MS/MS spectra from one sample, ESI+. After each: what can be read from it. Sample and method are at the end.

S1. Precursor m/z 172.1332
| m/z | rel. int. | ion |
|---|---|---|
| 109.1015 | 100 | C8H13+ (CH5NO2 lost) |
| 100.1125 | 88 |  |
| 67.0549 | 52 | C5H7+ (C4H11NO2 lost) |
| 142.1465 | 42 |  |
| 155.1066 | 38 | C9H15O2+ (NH3 lost) |
| 95.0860 | 27 | C7H11+ (C2H7NO2 lost) |
| 148.9770 | 22 |  |
| 130.9665 | 15 |  |
| 113.1077 | 14 |  |
| 137.0961 | 14 | C9H13O+ (H2O + NH3 lost) |
Identity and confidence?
The ion is C9H18NO2+. (p = 1.00). RT 187 s.

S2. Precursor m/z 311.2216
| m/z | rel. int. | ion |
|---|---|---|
| 125.0963 | 100 | C8H13O+ (C10H18O3 lost) |
| 127.1119 | 83 | C8H15O+ (C10H16O3 lost) |
| 209.1172 | 69 | C12H17O3+ (C6H14O lost) |
| 155.1066 | 68 | C9H15O2+ (C9H16O2 lost) |
| 107.0859 | 67 | C8H11+ |
| 109.1015 | 57 | C8H13+ |
| 193.1587 | 54 | C13H21O+ (C5H10O3 lost) |
| 211.1693 | 52 | C13H23O2+ (C5H8O2 lost) |
| 189.1274 | 46 |  |
| 123.0805 | 43 | C8H11O+ (C10H20O3 lost) |
What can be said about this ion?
The ion is C18H31O4+. (p = 1.00). RT 212 s.

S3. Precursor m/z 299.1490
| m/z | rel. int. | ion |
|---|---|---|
| 149.0598 | 100 | C9H9O2+ (C6H14O4 lost) |
| 231.0963 | 18 |  |
| 137.0962 | 17 | C9H13O+ (C6H10O5 lost) |
| 74.0972 | 15 |  |
| 191.1021 | 12 |  |
| 95.0860 | 12 | C7H11+ |
| 299.1476 | 11 | C15H23O6+ (precursor) |
| 164.9205 | 10 |  |
| 99.0445 | 9 | C5H7O2+ |
| 138.1280 | 9 |  |
What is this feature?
The ion is C15H23O6+. This ion alone may not settle the call. (p = 0.98). RT 205 s.

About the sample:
Sample origin: Homo sapiens
MS platform: Q Exactive
Study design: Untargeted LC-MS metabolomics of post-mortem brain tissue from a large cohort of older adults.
Material: brain tissue
Data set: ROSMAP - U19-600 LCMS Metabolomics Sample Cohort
Keywords: brain
MassIVE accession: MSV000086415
